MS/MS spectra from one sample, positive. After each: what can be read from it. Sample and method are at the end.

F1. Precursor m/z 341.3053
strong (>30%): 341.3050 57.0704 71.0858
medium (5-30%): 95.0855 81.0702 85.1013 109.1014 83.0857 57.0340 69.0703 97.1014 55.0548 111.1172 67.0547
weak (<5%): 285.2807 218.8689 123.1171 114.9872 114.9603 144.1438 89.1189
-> Ion formula C21H41O3+; adduct and structure open. Likely class: Glycerolipids. (p = 1.00). Eluted at 8.1 min.
Assigned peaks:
341.3050 = C21H41O3+ precursor
123.1171 = C9H15+
111.1172 = C8H15+
109.1014 = C8H13+
97.1014 = C7H13+
95.0855 = C7H11+
85.1013 = C6H13+
83.0857 = C6H11+
81.0702 = C6H9+
71.0858 = C5H11+
69.0703 = C5H9+
67.0547 = C5H7+
57.0704 = C4H9+
57.0340 = C3H5O+
55.0548 = C4H7+

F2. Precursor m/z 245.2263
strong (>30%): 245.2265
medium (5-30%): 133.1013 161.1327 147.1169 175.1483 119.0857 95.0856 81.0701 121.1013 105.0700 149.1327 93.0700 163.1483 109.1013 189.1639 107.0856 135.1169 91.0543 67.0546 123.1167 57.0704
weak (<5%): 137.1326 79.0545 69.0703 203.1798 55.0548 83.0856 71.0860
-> Ion formula C18H29+; adduct and structure open. (p = 1.00). Eluted at 7.9 min.
Assigned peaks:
245.2265 = C18H29+ precursor
203.1798 = C15H23+ (loss of C3H6)
189.1639 = C14H21+ (loss of C4H8)
175.1483 = C13H19+ (loss of C5H10)
163.1483 = C12H19+ (loss of C6H10)
161.1327 = C12H17+ (loss of C6H12)
149.1327 = C11H17+ (loss of C7H12)
147.1169 = C11H15+ (loss of C7H14)
137.1326 = C10H17+
135.1169 = C10H15+
133.1013 = C10H13+
123.1167 = C9H15+
121.1013 = C9H13+
119.0857 = C9H11+
109.1013 = C8H13+
107.0856 = C8H11+
105.0700 = C8H9+
95.0856 = C7H11+
93.0700 = C7H9+
91.0543 = C7H7+
83.0856 = C6H11+
81.0701 = C6H9+
79.0545 = C6H7+
71.0860 = C5H11+
69.0703 = C5H9+
67.0546 = C5H7+
57.0704 = C4H9+
55.0548 = C4H7+

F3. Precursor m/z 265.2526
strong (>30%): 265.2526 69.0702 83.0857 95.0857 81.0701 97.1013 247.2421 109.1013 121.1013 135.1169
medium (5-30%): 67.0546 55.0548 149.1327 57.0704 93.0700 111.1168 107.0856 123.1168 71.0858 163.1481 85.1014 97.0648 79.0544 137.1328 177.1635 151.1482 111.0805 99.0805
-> Ion formula C18H33O+; adduct and structure open. Likely class: Fatty Acyls. (p = 1.00). Eluted at 8.3 min.
Assigned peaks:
265.2526 = C18H33O+ precursor
247.2421 = C18H31+ (loss of H2O)
177.1635 = C13H21+ (loss of C5H12O)
163.1481 = C12H19+
151.1482 = C11H19+
149.1327 = C11H17+
137.1328 = C10H17+
135.1169 = C10H15+
123.1168 = C9H15+
121.1013 = C9H13+
111.1168 = C8H15+
111.0805 = C7H11O+
109.1013 = C8H13+
107.0856 = C8H11+
99.0805 = C6H11O+
97.1013 = C7H13+
97.0648 = C6H9O+
95.0857 = C7H11+
93.0700 = C7H9+
85.1014 = C6H13+
83.0857 = C6H11+
81.0701 = C6H9+
79.0544 = C6H7+
71.0858 = C5H11+
69.0702 = C5H9+
67.0546 = C5H7+
57.0704 = C4H9+
55.0548 = C4H7+

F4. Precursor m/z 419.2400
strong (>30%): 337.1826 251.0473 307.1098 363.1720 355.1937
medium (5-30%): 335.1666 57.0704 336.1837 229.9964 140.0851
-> Not annotated. Eluted at 8.3 min.

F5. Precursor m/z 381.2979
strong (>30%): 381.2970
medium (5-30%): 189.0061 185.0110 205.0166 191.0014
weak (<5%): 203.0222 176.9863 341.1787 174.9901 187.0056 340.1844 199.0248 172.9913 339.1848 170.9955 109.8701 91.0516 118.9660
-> Unassigned. Eluted at 8.4 min.

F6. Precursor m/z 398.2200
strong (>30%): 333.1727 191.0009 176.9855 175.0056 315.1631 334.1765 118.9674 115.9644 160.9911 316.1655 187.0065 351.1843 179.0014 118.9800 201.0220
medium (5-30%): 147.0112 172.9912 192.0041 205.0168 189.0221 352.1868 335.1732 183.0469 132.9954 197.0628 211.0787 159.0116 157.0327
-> Not annotated. Eluted at 8.2 min.

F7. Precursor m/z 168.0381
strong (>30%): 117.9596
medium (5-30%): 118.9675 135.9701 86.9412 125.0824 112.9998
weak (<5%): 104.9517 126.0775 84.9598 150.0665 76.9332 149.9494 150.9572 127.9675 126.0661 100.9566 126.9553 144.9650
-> No annotation. Eluted at 8.5 min.

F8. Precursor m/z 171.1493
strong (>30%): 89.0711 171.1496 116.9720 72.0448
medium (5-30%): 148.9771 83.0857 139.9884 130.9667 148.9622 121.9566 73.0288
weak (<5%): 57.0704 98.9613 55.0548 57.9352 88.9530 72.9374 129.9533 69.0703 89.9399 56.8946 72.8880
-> C9H19N2O+; most likely C9H18N2O as [M+H]+. No structure assigned. (p = 0.92). Eluted at 8.0 min.
Assigned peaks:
171.1496 = C9H19N2O+ precursor
89.0711 = C3H9N2O+ (loss of C6H10)
83.0857 = C6H11+ (loss of C3H8N2O)
72.0448 = C3H6NO+ (loss of C6H13N)
57.0704 = C4H9+
55.0548 = C4H7+
Possible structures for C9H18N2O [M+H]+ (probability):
34% 3-Cyclohexyl-1,1-dimethylurea, CN(C)C(=O)NC1CCCCC1
4% 1-Cyclohexyl-3-ethylurea, CCNC(=O)NC1CCCCC1
62% none of these

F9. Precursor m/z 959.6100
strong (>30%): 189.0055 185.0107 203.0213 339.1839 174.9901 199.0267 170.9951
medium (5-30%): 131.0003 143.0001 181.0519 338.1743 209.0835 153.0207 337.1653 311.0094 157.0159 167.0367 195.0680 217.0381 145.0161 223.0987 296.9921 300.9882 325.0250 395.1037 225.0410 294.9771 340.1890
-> No annotation. Eluted at 8.4 min.

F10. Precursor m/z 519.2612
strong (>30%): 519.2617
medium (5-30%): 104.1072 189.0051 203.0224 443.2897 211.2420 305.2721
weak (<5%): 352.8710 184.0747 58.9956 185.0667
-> Not annotated. Eluted at 8.3 min.

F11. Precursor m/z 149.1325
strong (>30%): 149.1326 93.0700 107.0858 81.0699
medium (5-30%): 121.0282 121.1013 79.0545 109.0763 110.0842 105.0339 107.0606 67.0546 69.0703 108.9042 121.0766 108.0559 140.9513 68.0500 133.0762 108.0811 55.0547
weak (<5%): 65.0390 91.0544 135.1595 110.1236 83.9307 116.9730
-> Ion formula C11H17+; adduct and structure open. (p = 1.00). Eluted at 8.4 min.
Assigned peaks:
149.1326 = C11H17+ precursor
121.1013 = C9H13+ (loss of C2H4)
107.0858 = C8H11+ (loss of C3H6)
93.0700 = C7H9+ (loss of C4H8)
91.0544 = C7H7+ (loss of C4H10)
81.0699 = C6H9+ (loss of C5H8)
79.0545 = C6H7+ (loss of C5H10)
69.0703 = C5H9+ (loss of C6H8)
67.0546 = C5H7+ (loss of C6H10)
65.0390 = C5H5+ (loss of C6H12)
55.0547 = C4H7+ (loss of C7H10)

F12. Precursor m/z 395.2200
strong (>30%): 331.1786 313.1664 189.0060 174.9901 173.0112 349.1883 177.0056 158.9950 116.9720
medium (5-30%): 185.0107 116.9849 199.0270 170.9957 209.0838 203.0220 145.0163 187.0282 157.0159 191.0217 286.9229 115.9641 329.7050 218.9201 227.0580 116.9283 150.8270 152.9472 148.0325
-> Not annotated. Eluted at 8.1 min.

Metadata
Organism or sample type: Mus musculus
Acquired on: Q Exactive
Preparation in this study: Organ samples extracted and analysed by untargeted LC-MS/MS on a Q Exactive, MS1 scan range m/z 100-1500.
Run details: sex: female
Dataset: ABX 3D Mouse Plates 22-28
Keywords: 3DMouse
Repository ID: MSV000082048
